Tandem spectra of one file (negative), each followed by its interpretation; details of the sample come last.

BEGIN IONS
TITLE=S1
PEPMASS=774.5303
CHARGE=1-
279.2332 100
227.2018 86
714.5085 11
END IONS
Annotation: phosphatidylcholine; PC 14:0_18:2; C40H76NO8P; [M+HCOO]-. RT = 10.4 min Collision energy 30.
Assigned peaks: 227.2018 C14H27O2-; 279.2332 C18H31O2-; 714.5085 C39H73NO8P-

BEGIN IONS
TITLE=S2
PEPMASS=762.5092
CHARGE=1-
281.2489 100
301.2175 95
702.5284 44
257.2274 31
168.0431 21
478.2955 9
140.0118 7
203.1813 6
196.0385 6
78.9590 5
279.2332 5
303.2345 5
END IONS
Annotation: PE 18:1_20:5, C43H74NO8P, [M-H]-; phosphatidylethanolamine by its class-specific fragments. RT = 10.4 min Collision energy 30.
Assigned peaks: 78.9590 O3P-; 140.0118 C2H7NO4P-; 168.0431 C4H11NO4P-; 196.0385 C5H11NO5P-; 203.1813 C15H23-; 257.2274 C19H29-; 279.2332 C18H31O2-; 281.2489 C18H33O2-; 301.2175 C20H29O2-; 303.2345 C20H31O2-; 478.2955 C23H45NO7P-

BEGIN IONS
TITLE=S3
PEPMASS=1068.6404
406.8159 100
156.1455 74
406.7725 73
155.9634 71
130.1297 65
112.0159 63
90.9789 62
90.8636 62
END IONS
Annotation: No confident match or formula. RT = 10.4 min Collision energy 30.

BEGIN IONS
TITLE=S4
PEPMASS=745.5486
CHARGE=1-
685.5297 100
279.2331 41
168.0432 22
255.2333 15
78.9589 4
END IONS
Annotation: Level 3: SM 34:2;O2 | C39H77N2O6P | [M+HCOO]-. RT = 10.5 min Collision energy 30.
Assigned peaks: 78.9589 O3P-; 168.0432 C4H11NO4P-; 255.2333 C16H31O2-; 279.2331 C18H31O2-; 685.5297 C38H74N2O6P-

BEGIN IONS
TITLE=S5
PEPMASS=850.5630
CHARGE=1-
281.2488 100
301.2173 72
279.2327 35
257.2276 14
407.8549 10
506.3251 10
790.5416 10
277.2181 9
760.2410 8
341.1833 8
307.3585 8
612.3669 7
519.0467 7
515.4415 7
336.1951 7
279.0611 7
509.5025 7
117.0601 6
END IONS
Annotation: phosphatidylcholine; PC 18:1_20:5; C46H80NO8P; [M+HCOO]-. RT = 10.5 min Collision energy 30.
Assigned peaks: 257.2276 C19H29-; 277.2181 C18H29O2-; 279.2327 C18H31O2-; 281.2488 C18H33O2-; 301.2173 C20H29O2-; 336.1951 C15H31NO5P-; 506.3251 C25H49NO7P-; 612.3669 C32H55NO8P-; 790.5416 C45H77NO8P-

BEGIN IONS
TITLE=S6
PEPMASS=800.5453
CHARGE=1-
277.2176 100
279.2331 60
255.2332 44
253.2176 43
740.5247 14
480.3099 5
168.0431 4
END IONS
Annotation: [M+HCOO]- of PC 34:3, C42H78NO8P (rule-based lipid annotation). Sum composition; the individual chains are not resolved. RT = 10.5 min Collision energy 30.
Assigned peaks: 168.0431 C4H11NO4P-; 253.2176 C16H29O2-; 255.2332 C16H31O2-; 277.2176 C18H29O2-; 279.2331 C18H31O2-; 480.3099 C23H47NO7P-; 740.5247 C41H75NO8P-

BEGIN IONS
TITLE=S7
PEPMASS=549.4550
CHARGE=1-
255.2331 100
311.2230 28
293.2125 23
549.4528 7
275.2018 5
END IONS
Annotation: Ion formula C34H61O5-; adduct and structure open. Class: Fatty Acyls. RT = 10.5 min Collision energy 30.
Assigned peaks: 255.2331 C16H31O2-; 275.2018 C18H27O2-; 293.2125 C18H29O3-; 311.2230 C18H31O4-; 549.4528 C34H61O5- precursor

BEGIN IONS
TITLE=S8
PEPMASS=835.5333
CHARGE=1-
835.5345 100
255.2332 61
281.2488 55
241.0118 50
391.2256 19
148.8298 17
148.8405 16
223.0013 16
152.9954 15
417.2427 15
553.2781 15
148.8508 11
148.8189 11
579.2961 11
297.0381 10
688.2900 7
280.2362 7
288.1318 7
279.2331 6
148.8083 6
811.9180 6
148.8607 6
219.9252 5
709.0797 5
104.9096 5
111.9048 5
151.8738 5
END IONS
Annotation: Head-group and chain ions give phosphatidylinositol: PI 16:0_18:1, C43H81O13P, [M-H]-. RT = 10.5 min Collision energy 30.
Assigned peaks: 152.9954 C3H6O5P-; 223.0013 C6H8O7P-; 241.0118 C6H10O8P-; 255.2332 C16H31O2-; 279.2331 C18H31O2-; 281.2488 C18H33O2-; 297.0381 C9H14O9P-; 391.2256 C19H36O6P-; 553.2781 C25H46O11P-; 579.2961 C27H48O11P-; 835.5345 C43H80O13P- precursor

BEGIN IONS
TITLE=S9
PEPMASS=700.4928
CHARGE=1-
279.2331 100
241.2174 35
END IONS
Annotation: [M-H]- of PE 15:0_18:2, C38H72NO8P (rule-based lipid annotation). RT = 10.5 min Collision energy 30.
Assigned peaks: 241.2174 C15H29O2-; 279.2331 C18H31O2-

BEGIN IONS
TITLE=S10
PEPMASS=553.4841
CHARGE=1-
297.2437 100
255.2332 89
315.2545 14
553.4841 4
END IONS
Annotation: Ion formula C34H65O5-; adduct and structure open. Class: Fatty Acyls. RT = 10.5 min Collision energy 30.
Assigned peaks: 255.2332 C16H31O2-; 297.2437 C18H33O3-; 315.2545 C18H35O4-; 553.4841 C34H65O5- precursor

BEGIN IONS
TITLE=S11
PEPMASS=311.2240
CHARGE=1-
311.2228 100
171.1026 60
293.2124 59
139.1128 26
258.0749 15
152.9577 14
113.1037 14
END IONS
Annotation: Ion formula C18H31O4-; adduct and structure open. Possibly formed in the source. RT = 10.7 min Collision energy 30.
Assigned peaks: 139.1128 C9H15O-; 171.1026 C9H15O3-; 293.2124 C18H29O3-; 311.2228 C18H31O4- precursor

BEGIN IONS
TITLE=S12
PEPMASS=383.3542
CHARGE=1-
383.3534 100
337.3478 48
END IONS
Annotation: Ion formula C24H47O3-; adduct and structure open. Class: Fatty Acyls. RT = 10.8 min Collision energy 30.
Assigned peaks: 337.3478 C23H45O-; 383.3534 C24H47O3- precursor

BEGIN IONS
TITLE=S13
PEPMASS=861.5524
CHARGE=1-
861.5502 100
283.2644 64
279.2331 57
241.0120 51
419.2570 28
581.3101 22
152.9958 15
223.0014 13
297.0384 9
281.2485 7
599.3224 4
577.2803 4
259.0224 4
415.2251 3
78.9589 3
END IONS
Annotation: PI 18:0_18:2, C45H83O13P, [M-H]-; phosphatidylinositol by its class-specific fragments. RT = 10.8 min Collision energy 30.
Assigned peaks: 78.9589 O3P-; 152.9958 C3H6O5P-; 223.0014 C6H8O7P-; 241.0120 C6H10O8P-; 259.0224 C6H12O9P-; 279.2331 C18H31O2-; 281.2485 C18H33O2-; 283.2644 C18H35O2-; 297.0384 C9H14O9P-; 415.2251 C21H36O6P-; 419.2570 C21H40O6P-; 577.2803 C27H46O11P-; 581.3101 C27H50O11P-; 599.3224 C27H52O12P-; 861.5502 C45H82O13P- precursor

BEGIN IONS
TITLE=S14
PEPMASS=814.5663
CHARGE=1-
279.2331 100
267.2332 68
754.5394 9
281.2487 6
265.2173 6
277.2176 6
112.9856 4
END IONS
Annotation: Level 3: PC 17:1_18:2 | C43H80NO8P | [M+HCOO]-. RT = 10.8 min Collision energy 30.
Assigned peaks: 265.2173 C17H29O2-; 267.2332 C17H31O2-; 277.2176 C18H29O2-; 279.2331 C18H31O2-; 281.2487 C18H33O2-; 754.5394 C42H77NO8P-

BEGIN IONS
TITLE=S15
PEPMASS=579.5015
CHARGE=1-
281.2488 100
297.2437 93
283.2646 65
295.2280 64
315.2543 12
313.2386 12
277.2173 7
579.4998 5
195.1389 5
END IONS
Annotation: Best ion formula, uncertain: C36H67O5-. Class: Fatty Acyls. RT = 10.8 min Collision energy 30.
Assigned peaks: 195.1389 C12H19O2-; 277.2173 C18H29O2-; 281.2488 C18H33O2-; 283.2646 C18H35O2-; 295.2280 C18H31O3-; 297.2437 C18H33O3-; 313.2386 C18H33O4-; 315.2543 C18H35O4-; 579.4998 C36H67O5- precursor

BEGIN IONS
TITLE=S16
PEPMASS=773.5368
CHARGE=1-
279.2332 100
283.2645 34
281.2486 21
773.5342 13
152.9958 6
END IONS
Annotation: phosphatidylglycerol (or its isomer BMP); PG 36:2; C42H79O10P; [M-H]-. Only the total of carbons and double bonds is known. RT = 10.8 min Collision energy 30.
Assigned peaks: 152.9958 C3H6O5P-; 279.2332 C18H31O2-; 281.2486 C18H33O2-; 283.2645 C18H35O2-; 773.5342 C42H78O10P- precursor

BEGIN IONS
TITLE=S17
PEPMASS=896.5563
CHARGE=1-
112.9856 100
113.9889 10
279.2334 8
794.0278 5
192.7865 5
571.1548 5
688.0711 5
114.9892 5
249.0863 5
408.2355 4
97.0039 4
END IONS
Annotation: Not annotated. RT = 10.9 min Collision energy 30.

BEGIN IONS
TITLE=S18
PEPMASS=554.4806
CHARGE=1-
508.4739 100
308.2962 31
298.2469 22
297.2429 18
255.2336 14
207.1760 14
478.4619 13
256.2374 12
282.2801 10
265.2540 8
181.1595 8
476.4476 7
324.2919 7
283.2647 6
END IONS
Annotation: Ion formula C33H64NO5-; adduct and structure open. Class: Sphingolipids. RT = 10.9 min Collision energy 30.
Assigned peaks: 181.1595 C12H21O-; 207.1760 C14H23O-; 255.2336 C16H31O2-; 265.2540 C18H33O-; 282.2801 C18H36NO-; 283.2647 C18H35O2-; 297.2429 C18H33O3-; 308.2962 C20H38NO-; 324.2919 C20H38NO2-; 476.4476 C31H58NO2-; 478.4619 C31H60NO2-; 508.4739 C32H62NO3-

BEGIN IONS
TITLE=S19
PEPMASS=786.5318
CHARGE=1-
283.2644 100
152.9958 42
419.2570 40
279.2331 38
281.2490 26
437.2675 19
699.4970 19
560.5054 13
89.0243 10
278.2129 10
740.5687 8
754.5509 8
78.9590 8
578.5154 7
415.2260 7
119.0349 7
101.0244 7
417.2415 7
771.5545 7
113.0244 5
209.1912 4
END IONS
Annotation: [M-H]- of PS 36:2, C42H78NO10P (rule-based lipid annotation). RT = 10.9 min Collision energy 30.
Assigned peaks: 78.9590 O3P-; 89.0243 C3H5O3-; 101.0244 C4H5O3-; 113.0244 C5H5O3-; 119.0349 C4H7O4-; 152.9958 C3H6O5P-; 209.1912 C14H25O-; 278.2129 C17H28NO2-; 279.2331 C18H31O2-; 281.2490 C18H33O2-; 283.2644 C18H35O2-; 417.2415 C21H38O6P-; 419.2570 C21H40O6P-; 437.2675 C21H42O7P-; 560.5054 C36H66NO3-; 578.5154 C36H68NO4-; 699.4970 C39H72O8P-

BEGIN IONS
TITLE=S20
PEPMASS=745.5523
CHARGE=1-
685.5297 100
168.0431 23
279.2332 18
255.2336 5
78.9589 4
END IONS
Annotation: Level 3: SM 34:2;O2 | C39H77N2O6P | [M+HCOO]-. RT = 10.9 min Collision energy 30.
Assigned peaks: 78.9589 O3P-; 168.0431 C4H11NO4P-; 255.2336 C16H31O2-; 279.2332 C18H31O2-; 685.5297 C38H74N2O6P-

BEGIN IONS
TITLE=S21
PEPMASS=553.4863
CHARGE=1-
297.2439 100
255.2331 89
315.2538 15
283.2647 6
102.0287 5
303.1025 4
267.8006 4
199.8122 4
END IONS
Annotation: Ion formula C34H65O5-; adduct and structure open. Class: Fatty Acyls. RT = 10.9 min Collision energy 30.
Assigned peaks: 255.2331 C16H31O2-; 283.2647 C18H35O2-; 297.2439 C18H33O3-; 315.2538 C18H35O4-

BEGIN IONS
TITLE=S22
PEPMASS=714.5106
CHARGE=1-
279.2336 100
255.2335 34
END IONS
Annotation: Level 3: PE 16:0_18:2 | C39H74NO8P | [M-H]-. Double-bond positions are not determined. RT = 11.0 min Collision energy 30.
Assigned peaks: 255.2335 C16H31O2-; 279.2336 C18H31O2-

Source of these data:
Organism or sample type: Helicoverpa armigera
Mass spectrometer: Thermo Fusion Tribrid Orbitrap
Preparation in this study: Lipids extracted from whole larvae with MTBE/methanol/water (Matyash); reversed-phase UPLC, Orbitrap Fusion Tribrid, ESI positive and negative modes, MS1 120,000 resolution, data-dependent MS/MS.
Material: whole larvae
Time: mid response (12-24 h)
Treatment: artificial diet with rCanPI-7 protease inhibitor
Method: negative mode
Medium: artificial diet
Project: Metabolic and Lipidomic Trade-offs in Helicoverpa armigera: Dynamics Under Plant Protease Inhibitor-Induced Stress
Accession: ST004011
